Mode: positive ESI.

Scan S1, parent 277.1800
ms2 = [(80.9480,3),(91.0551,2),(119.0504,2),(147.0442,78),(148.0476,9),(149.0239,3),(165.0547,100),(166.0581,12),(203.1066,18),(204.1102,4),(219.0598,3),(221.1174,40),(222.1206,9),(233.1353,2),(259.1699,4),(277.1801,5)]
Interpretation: Composition C17H25O3+; not identified further. Likely class: Cinnamic acids and derivatives. Estimated probability 1.00. Elutes at 5.0 min.

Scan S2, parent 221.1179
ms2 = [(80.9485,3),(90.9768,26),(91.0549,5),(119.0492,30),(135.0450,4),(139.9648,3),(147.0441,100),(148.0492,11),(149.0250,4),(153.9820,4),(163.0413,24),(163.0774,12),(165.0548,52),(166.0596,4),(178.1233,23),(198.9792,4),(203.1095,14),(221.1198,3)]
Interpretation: C13H17O3+; most likely C13H16O3 as [M+H]+. No structure assigned. Likely class: Cinnamic acids and derivatives. Estimated probability 0.97. Elutes at 5.1 min.
Possible structures for C13H16O3 [M+H]+ (probability): butyl (E)-3-(4-hydroxyphenyl)prop-2-enoate, CCCCOC(=O)C=Cc1ccc(O)cc1 (0.12); butan-2-yl (E)-3-(4-hydroxyphenyl)prop-2-enoate, CCC(C)OC(=O)C=Cc1ccc(O)cc1 (0.05); 3-(4-butoxyphenyl)prop-2-enoic acid, CCCCOc1ccc(C=CC(=O)O)cc1 (0.04); none of these (0.79)

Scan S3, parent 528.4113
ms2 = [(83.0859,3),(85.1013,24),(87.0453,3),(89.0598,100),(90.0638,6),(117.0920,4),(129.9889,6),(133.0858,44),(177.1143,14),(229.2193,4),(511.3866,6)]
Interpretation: C26H58NO9+; most likely C26H54O9 as [M+NH4]+. No structure assigned. Estimated probability 0.96. Elutes at 5.2 min.
Possible structures for C26H54O9 [M+NH4]+ (probability): CCCCCCCCCCOCCOCCOCCOCCOCCOCCOCCOCCO (0.47); CC(C)CCCCCCCOCCOCCOCCOCCOCCOCCOCCOCCO (0.08); CCCCCC(CCC)COCCOCCOCCOCCOCCOCCOCCOCCO (0.04); none of these (0.41)

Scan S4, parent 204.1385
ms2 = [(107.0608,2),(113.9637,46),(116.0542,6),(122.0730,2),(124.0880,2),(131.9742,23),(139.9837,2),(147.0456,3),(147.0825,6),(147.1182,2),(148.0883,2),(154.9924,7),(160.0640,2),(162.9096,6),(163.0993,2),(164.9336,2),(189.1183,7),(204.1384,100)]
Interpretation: Not annotated. Elutes at 5.2 min.

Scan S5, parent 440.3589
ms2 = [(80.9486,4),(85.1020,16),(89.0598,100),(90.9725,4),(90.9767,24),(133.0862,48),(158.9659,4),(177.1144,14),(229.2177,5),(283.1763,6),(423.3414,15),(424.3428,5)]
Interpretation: C22H50NO7+; most likely C22H46O7 as [M+NH4]+. No structure assigned. Likely class: Organooxygen compounds. Estimated probability 0.94. Elutes at 5.2 min.
Possible structures for C22H46O7 [M+NH4]+ (probability): CCCCCCCCCCOCCOCCOCCOCCOCCOCCO (0.45); CC(C)CCCCCCCOCCOCCOCCOCCOCCOCCO (0.06); none of these (0.49)

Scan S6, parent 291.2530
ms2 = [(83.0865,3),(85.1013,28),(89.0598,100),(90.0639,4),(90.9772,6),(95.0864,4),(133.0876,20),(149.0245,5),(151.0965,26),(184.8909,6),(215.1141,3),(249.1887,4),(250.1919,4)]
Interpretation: C16H35O4+; most likely C16H34O4 as [M+H]+. No structure assigned. Likely class: Organooxygen compounds. Estimated probability 0.98. Elutes at 5.2 min.
Possible structures for C16H34O4 [M+H]+ (probability): 2-[2-(2-decoxyethoxy)ethoxy]ethanol, CCCCCCCCCCOCCOCCOCCO (0.30); 2-[2-[2-(8-methylnonoxy)ethoxy]ethoxy]ethanol, CC(C)CCCCCCCOCCOCCOCCO (0.16); 2-[2-[2-(7-methylnonoxy)ethoxy]ethoxy]ethanol, CCC(C)CCCCCCOCCOCCOCCO (0.06); 2-[2-[2-(3-methylnonoxy)ethoxy]ethoxy]ethanol, CCCCCCC(C)CCOCCOCCOCCO (0.06); none of these (0.42)

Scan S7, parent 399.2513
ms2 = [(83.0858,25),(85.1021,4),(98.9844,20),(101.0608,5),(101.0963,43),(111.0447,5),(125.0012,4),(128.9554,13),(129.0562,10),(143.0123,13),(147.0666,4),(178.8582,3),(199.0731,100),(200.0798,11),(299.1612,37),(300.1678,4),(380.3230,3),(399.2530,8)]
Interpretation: Tentative: Tri(butoxyethyl)phosphate (C18H39O7P, [M+H]+), CCCCOCCOP(=O)(OCCOCCCC)OCCOCCCC, or a close isomer. (Organic phosphoric acids and derivatives). Elutes at 5.3 min.

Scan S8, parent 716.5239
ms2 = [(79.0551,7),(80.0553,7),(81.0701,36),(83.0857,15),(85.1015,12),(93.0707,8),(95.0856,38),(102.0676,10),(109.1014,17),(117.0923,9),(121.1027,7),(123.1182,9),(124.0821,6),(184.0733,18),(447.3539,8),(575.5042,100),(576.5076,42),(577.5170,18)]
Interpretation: Composition C39H75NO8P+; not identified further. Likely class: Glycerophospholipids. Estimated probability 1.00. Elutes at 5.3 min.

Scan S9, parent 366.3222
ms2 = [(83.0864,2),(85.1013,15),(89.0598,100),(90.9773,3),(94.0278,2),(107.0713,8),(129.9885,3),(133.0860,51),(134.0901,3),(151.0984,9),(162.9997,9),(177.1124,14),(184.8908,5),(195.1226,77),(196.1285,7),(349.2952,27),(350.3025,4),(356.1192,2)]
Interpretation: C19H44NO5+; most likely C19H40O5 as [M+NH4]+. No structure assigned. Likely class: Organooxygen compounds. Estimated probability 0.99. Elutes at 5.4 min.
Possible structures for C19H40O5 [M+NH4]+ (probability): 2-[2-[2-(2-undecoxyethoxy)ethoxy]ethoxy]ethanol, CCCCCCCCCCCOCCOCCOCCOCCO (0.49); none of these (0.51)

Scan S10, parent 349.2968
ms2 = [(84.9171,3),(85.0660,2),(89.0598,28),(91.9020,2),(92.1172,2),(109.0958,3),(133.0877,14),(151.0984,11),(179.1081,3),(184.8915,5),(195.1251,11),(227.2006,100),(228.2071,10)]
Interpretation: Unknown. Elutes at 5.4 min.

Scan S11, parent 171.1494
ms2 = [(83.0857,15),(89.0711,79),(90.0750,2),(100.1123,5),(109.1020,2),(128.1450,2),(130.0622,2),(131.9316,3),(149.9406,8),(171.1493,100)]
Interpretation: C9H19N2O+; most likely C9H18N2O as [M+H]+. No structure assigned. Estimated probability 0.91. Elutes at 5.4 min.
Possible structures for C9H18N2O [M+H]+ (probability): 2-amino-N-cyclohexylpropanamide, CC(N)C(=O)NC1CCCCC1 (0.08); 2-(methylamino)-N-(1-methylcyclopentyl)acetamide, CNCC(=O)NC1(C)CCCC1 (0.04); 1-Cyclohexyl-3-ethylurea, CCNC(=O)NC1CCCCC1 (0.04); none of these (0.84)

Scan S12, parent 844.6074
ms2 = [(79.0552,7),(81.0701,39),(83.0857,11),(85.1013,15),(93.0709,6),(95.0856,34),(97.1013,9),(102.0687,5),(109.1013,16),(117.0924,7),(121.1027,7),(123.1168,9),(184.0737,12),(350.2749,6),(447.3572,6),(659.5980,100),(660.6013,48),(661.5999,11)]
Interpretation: phosphatidylserine; PS 40:2; C46H86NO10P; [M+H]+. Elutes at 5.5 min.

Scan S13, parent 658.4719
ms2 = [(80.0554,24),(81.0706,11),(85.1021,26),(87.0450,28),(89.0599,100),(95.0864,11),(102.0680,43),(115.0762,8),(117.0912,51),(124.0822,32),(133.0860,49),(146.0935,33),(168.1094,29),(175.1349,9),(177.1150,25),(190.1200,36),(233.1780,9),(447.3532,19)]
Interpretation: Composition C32H68NO12+; not identified further. Estimated probability 0.99. Elutes at 5.5 min.

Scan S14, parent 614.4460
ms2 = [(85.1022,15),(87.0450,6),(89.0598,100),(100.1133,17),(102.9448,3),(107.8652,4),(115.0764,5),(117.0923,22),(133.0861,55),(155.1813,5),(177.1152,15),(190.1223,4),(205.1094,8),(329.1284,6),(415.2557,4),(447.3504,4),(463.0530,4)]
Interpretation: C30H64NO11+; most likely C30H60O11 as [M+NH4]+. No structure assigned. Likely class: Carboxylic acids and derivatives. Estimated probability 0.93. Elutes at 5.5 min.
Possible structures for C30H60O11 [M+NH4]+ (probability): CCCCCCCCCCCOCCOCCOCCOCCOCCOCCOCCOCCOCCC(=O)O (in silico) (0.11); CCCCCCCCCCCC(=O)OCCOCCOCCOCCOCCOCCOCCOCCOCCO (0.06); CCCCCCCCCCCOCCOCCOCCOCCOCCOCCOCCOCCOCC(=O)OC (in silico) (0.06); none of these (0.77)

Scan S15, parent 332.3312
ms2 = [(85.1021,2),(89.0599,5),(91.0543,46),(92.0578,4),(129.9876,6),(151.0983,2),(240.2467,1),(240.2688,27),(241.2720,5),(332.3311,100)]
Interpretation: [M]+ of C23H42N: Benzyl-dimethyl-tetradecylammonium, CCCCCCCCCCCCCC[N+](C)(C)Cc1ccccc1, or an isomer much like it. Likely class: Benzene and substituted derivatives. Estimated probability 0.94. Elutes at 5.5 min.
Possible structures for C23H42N [M]+ (probability): Benzyl-dimethyl-tetradecylammonium, CCCCCCCCCCCCCC[N+](C)(C)Cc1ccccc1 (0.94); none of these (0.06)

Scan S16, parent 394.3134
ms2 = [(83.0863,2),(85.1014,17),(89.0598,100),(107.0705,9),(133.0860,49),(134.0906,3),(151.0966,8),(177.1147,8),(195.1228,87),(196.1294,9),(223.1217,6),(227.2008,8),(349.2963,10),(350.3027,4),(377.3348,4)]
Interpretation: C20H44NO6+; most likely C20H40O6 as [M+NH4]+. No structure assigned. Likely class: Carboxylic acids and derivatives. Estimated probability 0.92. Elutes at 5.6 min.
Possible structures for C20H40O6 [M+NH4]+ (probability): CCCCCCCCCCCOCCOCCOCCOCCOC=O (in silico) (0.11); CCCCCCCCC=COCCOCCOCCOCCOCCO (in silico) (0.03); none of these (0.86)

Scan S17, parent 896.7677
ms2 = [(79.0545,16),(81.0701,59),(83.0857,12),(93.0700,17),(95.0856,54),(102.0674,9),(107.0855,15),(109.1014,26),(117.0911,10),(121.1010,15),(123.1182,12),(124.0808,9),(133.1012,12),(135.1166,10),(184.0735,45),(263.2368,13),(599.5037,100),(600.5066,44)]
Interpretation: triacylglycerol; TG 54:6; C57H98O6; [M+NH4]+. Elutes at 5.6 min.

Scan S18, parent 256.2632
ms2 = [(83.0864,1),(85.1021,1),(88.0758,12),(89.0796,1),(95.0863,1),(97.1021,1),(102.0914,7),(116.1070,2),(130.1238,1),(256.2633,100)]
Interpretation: C16H33NO, [M+H]+: Palmitamide or an isomer (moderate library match). CCCCCCCCCCCCCCCC(N)=O Chain, branch and double-bond positions are not determined. Elutes at 5.6 min.

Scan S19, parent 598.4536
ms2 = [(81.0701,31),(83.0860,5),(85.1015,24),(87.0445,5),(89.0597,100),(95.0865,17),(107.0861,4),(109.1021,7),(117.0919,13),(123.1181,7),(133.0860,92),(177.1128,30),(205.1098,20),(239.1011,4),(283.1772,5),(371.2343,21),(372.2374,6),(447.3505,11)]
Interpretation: C30H64NO10+; most likely C30H60O10 as [M+NH4]+. No structure assigned. Likely class: Carboxylic acids and derivatives. Estimated probability 0.93. Elutes at 5.7 min.
Possible structures for C30H60O10 [M+NH4]+ (probability): CCCCCCCCCCCCCC(=O)OCCOCCOCCOCCOCCOCCOCCOCCO (0.22); none of these (0.78)

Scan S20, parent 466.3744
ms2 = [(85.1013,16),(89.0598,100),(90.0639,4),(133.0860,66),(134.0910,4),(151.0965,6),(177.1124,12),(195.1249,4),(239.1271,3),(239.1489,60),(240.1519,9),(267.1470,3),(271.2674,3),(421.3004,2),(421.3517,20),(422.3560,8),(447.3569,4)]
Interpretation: C24H52NO7+; most likely C24H48O7 as [M+NH4]+. No structure assigned. Likely class: Carboxylic acids and derivatives. Estimated probability 0.95. Elutes at 5.7 min.

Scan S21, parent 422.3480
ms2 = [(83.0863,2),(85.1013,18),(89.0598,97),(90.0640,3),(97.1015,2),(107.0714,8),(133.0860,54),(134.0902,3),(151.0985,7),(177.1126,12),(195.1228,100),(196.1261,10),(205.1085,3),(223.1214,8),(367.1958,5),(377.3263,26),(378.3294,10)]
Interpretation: C22H48NO6+; most likely C22H44O6 as [M+NH4]+. No structure assigned. Likely class: Carboxylic acids and derivatives. Estimated probability 0.93. Elutes at 5.7 min.
Possible structures for C22H44O6 [M+NH4]+ (probability): CCCCCCCCCCCCCOCCOCCOCCOCCOC=O (in silico) (0.12); none of these (0.88)

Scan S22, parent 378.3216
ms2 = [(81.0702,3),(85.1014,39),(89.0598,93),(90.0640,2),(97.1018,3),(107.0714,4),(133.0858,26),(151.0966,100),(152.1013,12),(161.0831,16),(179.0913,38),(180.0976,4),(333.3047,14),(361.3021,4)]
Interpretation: C20H44NO5+; most likely C20H40O5 as [M+NH4]+. No structure assigned. Estimated probability 0.96. Elutes at 5.8 min.
Possible structures for C20H40O5 [M+NH4]+ (probability): CCCCCCCCCCCCCOCCOCCOCCOC=O (in silico) (0.18); none of these (0.82)

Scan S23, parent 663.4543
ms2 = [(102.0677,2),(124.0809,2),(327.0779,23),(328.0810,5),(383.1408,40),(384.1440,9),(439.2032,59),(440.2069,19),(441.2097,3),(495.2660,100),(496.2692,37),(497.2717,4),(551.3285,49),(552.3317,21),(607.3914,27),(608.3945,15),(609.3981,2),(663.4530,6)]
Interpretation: Level 2: Tris(2,4-di-tert-butylphenyl)phosphate | C42H63O4P | [M+H]+ | CC(C)(C)c1cc(C(C)(C)C)ccc1OP(=O)(Oc1ccc(C(C)(C)C)cc1C(C)(C)C)Oc1ccc(C(C)(C)C)cc1C(C)(C)C Isomers are not excluded. (Organic phosphoric acids and derivatives). Elutes at 6.0 min.

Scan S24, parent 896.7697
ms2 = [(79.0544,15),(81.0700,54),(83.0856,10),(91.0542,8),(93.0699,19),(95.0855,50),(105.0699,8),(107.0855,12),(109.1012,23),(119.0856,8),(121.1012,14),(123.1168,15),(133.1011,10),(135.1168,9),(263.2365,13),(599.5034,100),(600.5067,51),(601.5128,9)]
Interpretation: [M+NH4]+ of TG 54:6, C57H98O6 (rule-based lipid annotation). Elutes at 6.5 min.

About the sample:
Species: Zea mays
Instrument: Q-Exactive
Preparation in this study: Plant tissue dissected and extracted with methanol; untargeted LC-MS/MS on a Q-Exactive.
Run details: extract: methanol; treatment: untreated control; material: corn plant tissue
Dataset: Corn-Bacillus Interaction V
Repository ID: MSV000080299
